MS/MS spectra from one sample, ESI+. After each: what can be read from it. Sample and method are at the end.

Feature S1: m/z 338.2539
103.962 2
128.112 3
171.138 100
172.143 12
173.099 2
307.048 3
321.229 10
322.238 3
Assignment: Composition C16H36NO6+; not identified further. Another ion of the same compound would help confirm this. Estimated probability 0.96. Retention 4.8 min.
Peak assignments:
- m/z 171.138 C10H19O2+

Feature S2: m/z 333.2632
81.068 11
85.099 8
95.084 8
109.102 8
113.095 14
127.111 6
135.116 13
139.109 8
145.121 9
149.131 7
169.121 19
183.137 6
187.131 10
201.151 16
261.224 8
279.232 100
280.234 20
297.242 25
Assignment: Likely formula C18H36O5 ([M+H]+, ion C18H37O5+). Estimated probability 0.98. Retention 4.7 min.
Ranked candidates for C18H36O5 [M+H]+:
- 10,11,12-trihydroxyoctadecanoic acid, CCCCCCC(O)C(O)C(O)CCCCCCCCC(=O)O 0.09
- 9,11,12-trihydroxyoctadecanoic acid, CCCCCCC(O)C(O)CC(O)CCCCCCCC(=O)O 0.04
- 9,10,12-trihydroxyoctadecanoic acid, CCCCCCC(O)CC(O)C(O)CCCCCCCC(=O)O 0.04
- Isophloionolic acid, O=C(O)CCCCCCCC(O)C(O)CCCCCCCCO 0.03
- something else 0.80
Peak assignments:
- m/z 297.242 C18H33O3+ (loss of 2 H2O)
- m/z 279.232 C18H31O2+ (loss of 3 H2O)
- m/z 183.137 C11H19O2+
- m/z 169.121 C10H17O2+
- m/z 145.121 C8H17O2+
- m/z 135.116 C10H15+
- m/z 127.111 C8H15O+
- m/z 109.102 C8H13+

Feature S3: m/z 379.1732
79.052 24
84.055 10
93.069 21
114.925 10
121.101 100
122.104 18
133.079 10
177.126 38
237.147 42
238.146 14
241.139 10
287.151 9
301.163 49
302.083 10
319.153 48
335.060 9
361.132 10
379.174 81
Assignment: Likely formula C18H28O7 ([M+Na]+, ion C18H28NaO7+). Estimated probability 0.94. Retention 4.6 min.
Peak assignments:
- m/z 379.174 precursor
- m/z 319.153 C18H23O5+ (loss of H5NaO2)
- m/z 237.147 C14H21O3+
- m/z 177.126 C12H17O+
- m/z 121.101 C9H13+
- m/z 93.069 C7H9+

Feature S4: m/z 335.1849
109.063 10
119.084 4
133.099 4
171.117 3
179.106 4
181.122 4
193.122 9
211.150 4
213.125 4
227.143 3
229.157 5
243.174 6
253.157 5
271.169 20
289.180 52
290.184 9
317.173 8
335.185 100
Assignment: Likely formula C19H26O5 ([M+H]+, ion C19H27O5+). Estimated probability 0.98. Retention 3.8 min.
Peak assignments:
- m/z 335.185 precursor
- m/z 317.173 C19H25O4+ (loss of H2O)
- m/z 289.180 C18H25O3+ (loss of CH2O2)
- m/z 271.169 C18H23O2+ (loss of CH2O2 + H2O)
- m/z 253.157 C18H21O+ (loss of CH6O4)
- m/z 243.174 C17H23O+ (loss of C2H4O4)
- m/z 229.157 C16H21O+
- m/z 227.143 C16H19O+
- m/z 193.122 C12H17O2+
- m/z 181.122 C11H17O2+
- m/z 179.106 C11H15O2+
- m/z 171.117 C13H15+

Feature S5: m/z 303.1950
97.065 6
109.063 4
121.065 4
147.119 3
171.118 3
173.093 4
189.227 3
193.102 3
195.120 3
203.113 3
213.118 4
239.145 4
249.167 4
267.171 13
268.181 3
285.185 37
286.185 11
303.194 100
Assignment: Composition C19H27O3+; not identified further. Estimated probability 1.00. Retention 3.8 min.
Ranked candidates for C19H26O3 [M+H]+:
- 4-Androsten-11beta-ol-3,17-dione, CC12CC(O)C3C(CCC4=CC(=O)CCC43C)C1CCC2=O 0.33
- formestane, CC12CCC3C(CCC4=C(O)C(=O)CCC43C)C1CCC2=O 0.06
- CC12CC(O)C3C(CCC4CC(=O)C=CC43C)C1CCC2=O 0.05
- 7-Keto-dehydroepiandrosterone, CC12CCC3C(C(=O)C=C4CC(O)CCC43C)C1CCC2=O 0.04
- CC12CCC3C(C(=O)CC4CC(O)=CCC43C)C1CCC2=O 0.03
- something else 0.49
Peak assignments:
- m/z 303.194 precursor
- m/z 285.185 C19H25O2+ (loss of H2O)
- m/z 121.065 C8H9O+
- m/z 97.065 C6H9O+

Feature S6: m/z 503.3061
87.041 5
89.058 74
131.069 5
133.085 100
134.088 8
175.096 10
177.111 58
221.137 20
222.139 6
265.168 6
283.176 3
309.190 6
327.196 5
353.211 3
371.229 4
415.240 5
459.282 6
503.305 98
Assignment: Putatively undecaethylene glycol (C22H46O12, [M+H]+): C(COCCOCCOCCOCCOCCO)OCCOCCOCCOCCOCCO. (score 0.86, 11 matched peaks). Retention 2.8 min.
Peak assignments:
- m/z 503.305 precursor
- m/z 459.282 C20H43O11+ (loss of C2H4O)
- m/z 283.176 C12H27O7+ (piece *OCCOCCOCCOCCOCCOCCO)
- m/z 221.137 C10H21O5+ (piece *CCOCCOCCOCCOCCO)
- m/z 177.111 C8H17O4+ (piece *CCOCCOCCOCCO)
- m/z 175.096 C8H15O4+
- m/z 133.085 C6H13O3+ (piece *CCOCCOCCO)
- m/z 131.069 C6H11O3+

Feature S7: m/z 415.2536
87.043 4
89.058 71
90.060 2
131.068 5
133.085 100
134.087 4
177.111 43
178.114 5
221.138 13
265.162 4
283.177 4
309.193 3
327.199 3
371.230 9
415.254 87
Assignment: Putatively Nonaethylene glycol (C18H38O10, [M+H]+): OCCOCCOCCOCCOCCOCCOCCOCCOCCO. Retention 2.6 min.
Peak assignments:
- m/z 415.254 precursor
- m/z 327.199 C14H31O8+ (piece *OCCOCCOCCOCCOCCOCCOCCO)
- m/z 221.138 C10H21O5+ (piece *CCOCCOCCOCCOCCO)
- m/z 177.111 C8H17O4+ (piece *CCOCCOCCOCCO)
- m/z 133.085 C6H13O3+ (piece *CCOCCOCCO)
- m/z 87.043 C4H7O2+

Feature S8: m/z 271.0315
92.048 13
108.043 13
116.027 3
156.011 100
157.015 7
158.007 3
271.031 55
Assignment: C9H10N4O2S2, seen as [M+H]+. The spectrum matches sulfamethizole, Cc1nnc(NS(=O)(=O)c2ccc(N)cc2)s1 (MSI level 2). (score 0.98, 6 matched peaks). Retention 2.5 min.
Peak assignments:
- m/z 271.031 precursor
- m/z 156.011 C6H6NO2S+ (piece *S(=O)(=O)c1ccc(N)cc1)
- m/z 116.027 C3H6N3S+
- m/z 108.043 C6H6NO+

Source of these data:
Organism: Homo sapiens
Mass spectrometer: maXis
Study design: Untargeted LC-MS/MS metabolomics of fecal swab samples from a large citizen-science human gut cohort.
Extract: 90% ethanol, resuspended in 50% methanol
Material: feces
Clinical group: healthy
Title: AmericanGut3K dataset
